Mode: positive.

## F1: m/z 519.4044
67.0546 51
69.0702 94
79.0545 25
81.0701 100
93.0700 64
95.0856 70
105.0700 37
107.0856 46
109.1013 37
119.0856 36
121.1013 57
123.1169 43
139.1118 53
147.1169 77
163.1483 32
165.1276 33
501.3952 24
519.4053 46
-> Ion formula probably C32H55O5+. (p = 0.74). It comes off at 5.5 min.
Assigned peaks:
67.0546 C5H7+
69.0702 C5H9+
79.0545 C6H7+
81.0701 C6H9+
93.0700 C7H9+
95.0856 C7H11+
105.0700 C8H9+
107.0856 C8H11+
109.1013 C8H13+
119.0856 C9H11+
123.1169 C9H15+
139.1118 C9H15O+
147.1169 C11H15+
163.1483 C12H19+
165.1276 C11H17O+
501.3952 C32H53O4+ loss of H2O
519.4053 C32H55O5+ precursor

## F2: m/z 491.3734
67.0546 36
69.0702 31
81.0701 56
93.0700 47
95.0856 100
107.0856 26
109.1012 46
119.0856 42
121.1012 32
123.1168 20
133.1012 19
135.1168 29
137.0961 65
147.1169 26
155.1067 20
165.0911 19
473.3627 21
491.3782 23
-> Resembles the [M+H]+ spectrum of Panaxatriol (CC1(C)CCCC(C)(C2CCC3(C)C2C(O)CC2C4(C)CCC(O)C(C)(C)C4C(O)CC23C)O1, m/z 477.3938); the precursor differs by +O -H2. Likely C30H50O5, observed as [M+H]+. Probably CH2 oxidized to a carbonyl; the site is not known. Treat the relationship as a lead only. It comes off at 5.4 min.
Assigned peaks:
67.0546 C5H7+
69.0702 C5H9+
81.0701 C6H9+
93.0700 C7H9+
95.0856 C7H11+
107.0856 C8H11+
109.1012 C8H13+
119.0856 C9H11+
123.1168 C9H15+
135.1168 C10H15+
137.0961 C9H13O+
147.1169 C11H15+
165.0911 C10H13O2+
473.3627 C30H49O4+ loss of H2O
491.3782 C30H51O5+ precursor

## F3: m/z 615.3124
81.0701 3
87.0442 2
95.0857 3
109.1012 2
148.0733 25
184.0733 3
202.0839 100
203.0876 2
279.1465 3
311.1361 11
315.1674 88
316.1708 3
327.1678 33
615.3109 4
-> Ion C33H44N4NaO6+, likely [M+Na]+ of C33H44N4O6; structure open. Class: Tetrapyrroles and derivatives. (p = 0.97). It comes off at 5.4 min.
Assigned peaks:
148.0733 C7H11NNaO+
202.0839 C10H13NNaO2+
615.3109 C33H44N4NaO6+ precursor
Ranked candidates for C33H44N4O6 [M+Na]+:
C=CC1=C(C)C(Cc2[nH]c(CC3=C(CCC(=O)O)C(C)C(=CC4NC(=O)C(C)C4CC)N3)c(CCC(=O)O)c2C)NC1=O: 0.14
not listed: 0.86

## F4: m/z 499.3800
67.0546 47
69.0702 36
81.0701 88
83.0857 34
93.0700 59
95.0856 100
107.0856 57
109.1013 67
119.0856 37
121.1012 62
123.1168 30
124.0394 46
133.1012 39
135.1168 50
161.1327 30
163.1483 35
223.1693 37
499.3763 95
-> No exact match. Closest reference: Katonic acid methyl ester, COC(=O)C1(C)CCC2(C)CCC3(C)C(=CCC4C5(C)CCC(O)C(C)(C)C5CCC43C)C2C1 ([M+H-H2O]+ 453.3727), shifted by +46.0055 (+CH2O2). That gives C32H51O4+. The formula is firmer than the structure. It comes off at 5.4 min.
Assigned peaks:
67.0546 C5H7+
69.0702 C5H9+
81.0701 C6H9+
83.0857 C6H11+
93.0700 C7H9+
95.0856 C7H11+
107.0856 C8H11+
109.1013 C8H13+
119.0856 C9H11+
123.1168 C9H15+
135.1168 C10H15+
161.1327 C12H17+
163.1483 C12H19+
223.1693 C14H23O2+
499.3763 C32H51O4+ precursor

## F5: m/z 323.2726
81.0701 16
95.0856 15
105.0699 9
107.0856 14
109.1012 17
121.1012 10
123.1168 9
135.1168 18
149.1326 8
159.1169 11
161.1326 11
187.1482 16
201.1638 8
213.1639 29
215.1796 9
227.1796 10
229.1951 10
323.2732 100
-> Ion formula C24H35+; adduct and structure open. (p = 0.94). It comes off at 5.4 min.
Assigned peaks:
81.0701 C6H9+
95.0856 C7H11+
105.0699 C8H9+
107.0856 C8H11+
109.1012 C8H13+
123.1168 C9H15+
135.1168 C10H15+
149.1326 C11H17+
159.1169 C12H15+
161.1326 C12H17+
187.1482 C14H19+
201.1638 C15H21+
213.1639 C16H21+
215.1796 C16H23+
227.1796 C17H23+ loss of C7H12
229.1951 C17H25+ loss of C7H10
323.2732 C24H35+ precursor

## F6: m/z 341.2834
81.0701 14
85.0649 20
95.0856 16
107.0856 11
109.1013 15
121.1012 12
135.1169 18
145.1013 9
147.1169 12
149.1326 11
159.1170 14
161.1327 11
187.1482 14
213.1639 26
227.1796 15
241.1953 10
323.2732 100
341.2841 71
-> Ion formula C24H37O+; adduct and structure open. Class: Steroids and steroid derivatives. (p = 1.00). It comes off at 5.4 min.
Assigned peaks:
81.0701 C6H9+
85.0649 C5H9O+
95.0856 C7H11+
107.0856 C8H11+
109.1013 C8H13+
135.1169 C10H15+
145.1013 C11H13+
147.1169 C11H15+
149.1326 C11H17+
159.1170 C12H15+
161.1327 C12H17+
187.1482 C14H19+
213.1639 C16H21+
227.1796 C17H23+
241.1953 C18H25+
323.2732 C24H35+ loss of H2O
341.2841 C24H37O+ precursor

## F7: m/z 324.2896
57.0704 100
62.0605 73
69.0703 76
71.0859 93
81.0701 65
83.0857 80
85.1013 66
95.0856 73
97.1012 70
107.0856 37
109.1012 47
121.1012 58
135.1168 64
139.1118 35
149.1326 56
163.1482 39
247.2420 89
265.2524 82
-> Level 3: NAE 18:2 | C20H37NO2 | [M+H]+. It comes off at 5.4 min.
Assigned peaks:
57.0704 C4H9+
62.0605 C2H8NO+
69.0703 C5H9+
71.0859 C5H11+
81.0701 C6H9+
83.0857 C6H11+
85.1013 C6H13+
95.0856 C7H11+
97.1012 C7H13+
107.0856 C8H11+
109.1012 C8H13+
135.1168 C10H15+
139.1118 C9H15O+
149.1326 C11H17+
163.1482 C12H19+
247.2420 C18H31+ loss of C2H7NO2
265.2524 C18H33O+ loss of C2H5NO

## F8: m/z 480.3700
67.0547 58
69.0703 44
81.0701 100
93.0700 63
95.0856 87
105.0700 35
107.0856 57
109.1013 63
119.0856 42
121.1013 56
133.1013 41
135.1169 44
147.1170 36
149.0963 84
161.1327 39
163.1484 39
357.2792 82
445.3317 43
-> Level 3: related to the [M+NH4]+ ion of alisol A 24-acetate, CC(=O)OC(C(O)CC(C)C1=C2CC(O)C3C4(C)CCC(=O)C(C)(C)C4CCC3(C)C2(C)CC1)C(C)(C)O, with -C4H6O (-70.0419 Da). That gives C28H46O5 ([M+NH4]+). The formula is firmer than the structure. It comes off at 5.5 min.
Assigned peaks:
67.0547 C5H7+
69.0703 C5H9+
81.0701 C6H9+
93.0700 C7H9+
95.0856 C7H11+
105.0700 C8H9+
107.0856 C8H11+
109.1013 C8H13+
119.0856 C9H11+
135.1169 C10H15+
147.1170 C11H15+
149.0963 C10H13O+
161.1327 C12H17+
163.1484 C12H19+
445.3317 C28H45O4+ loss of H2O + NH3

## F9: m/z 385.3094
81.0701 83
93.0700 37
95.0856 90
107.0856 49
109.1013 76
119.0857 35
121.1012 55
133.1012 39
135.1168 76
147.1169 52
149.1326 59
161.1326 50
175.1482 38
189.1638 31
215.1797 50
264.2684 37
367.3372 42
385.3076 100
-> Ion formula C26H41O2+; adduct and structure open. Class: Steroids and steroid derivatives. (p = 1.00). It comes off at 5.5 min.
Assigned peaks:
81.0701 C6H9+
93.0700 C7H9+
95.0856 C7H11+
107.0856 C8H11+
109.1013 C8H13+
119.0857 C9H11+
135.1168 C10H15+
147.1169 C11H15+
149.1326 C11H17+
161.1326 C12H17+
175.1482 C13H19+
189.1638 C14H21+
215.1797 C16H23+
385.3076 C26H41O2+ precursor

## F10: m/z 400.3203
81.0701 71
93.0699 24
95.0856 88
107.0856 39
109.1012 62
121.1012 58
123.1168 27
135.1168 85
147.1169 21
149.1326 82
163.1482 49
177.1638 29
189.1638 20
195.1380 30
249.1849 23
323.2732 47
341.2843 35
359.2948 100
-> Ion formula C26H42NO2+; adduct and structure open. Class: Steroids and steroid derivatives. (p = 0.97). It comes off at 5.4 min.
Assigned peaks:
81.0701 C6H9+
93.0699 C7H9+
95.0856 C7H11+
107.0856 C8H11+
109.1012 C8H13+
123.1168 C9H15+
135.1168 C10H15+
147.1169 C11H15+
149.1326 C11H17+
163.1482 C12H19+
177.1638 C13H21+
189.1638 C14H21+
195.1380 C12H19O2+
249.1849 C16H25O2+
323.2732 C24H35+ loss of C2H7NO2
341.2843 C24H37O+ loss of C2H5NO
359.2948 C24H39O2+ loss of C2H3N

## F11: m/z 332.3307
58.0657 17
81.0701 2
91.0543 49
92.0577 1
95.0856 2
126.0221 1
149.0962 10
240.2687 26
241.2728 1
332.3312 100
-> Benzyl-dimethyl-tetradecylammonium, CCCCCCCCCCCCCC[N+](C)(C)Cc1ccccc1 or a close isomer (C23H42N, [M]+). Class: Benzene and substituted derivatives. (p = 0.95). It comes off at 5.5 min.
Assigned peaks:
58.0657 C3H8N+
91.0543 C7H7+
240.2687 C16H34N+ loss of C7H8
332.3312 C23H42N+ precursor
Ranked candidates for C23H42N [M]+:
Benzyl-dimethyl-tetradecylammonium, CCCCCCCCCCCCCC[N+](C)(C)Cc1ccccc1: 0.95
not listed: 0.05

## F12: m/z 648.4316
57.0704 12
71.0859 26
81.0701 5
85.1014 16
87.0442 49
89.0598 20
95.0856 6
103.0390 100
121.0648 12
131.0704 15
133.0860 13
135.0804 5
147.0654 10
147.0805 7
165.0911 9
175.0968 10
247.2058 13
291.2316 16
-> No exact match. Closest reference: Nonoxynol-9, CCCCCCCCCc1ccc(OCCOCCOCCOCCOCCOCCOCCOCCOCCO)cc1 ([M+NH4]+ 634.4525), shifted by +13.9793 (+O -H2). That gives C33H58O11 ([M+NH4]+). Treat the relationship as a lead only. It comes off at 5.4 min.
Assigned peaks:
57.0704 C4H9+
71.0859 C5H11+
85.1014 C6H13+
87.0442 C4H7O2+
89.0598 C4H9O2+
103.0390 C4H7O3+
121.0648 C8H9O+
131.0704 C6H11O3+
135.0804 C9H11O+
147.0654 C6H11O4+
147.0805 C10H11O+
165.0911 C10H13O2+
175.0968 C8H15O4+
247.2058 C17H27O+
291.2316 C19H31O2+

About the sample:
Organism or sample type: Homo sapiens
Mass spectrometer: Q Exactive
Sample metadata: material: feces; clinical group: healthy; extract: ethanol-water (9:1); method: C18 positive ESI, Q Exactive
Project: Amerindians UrbanizationGradient
Keywords: feces, urine, skin, urban
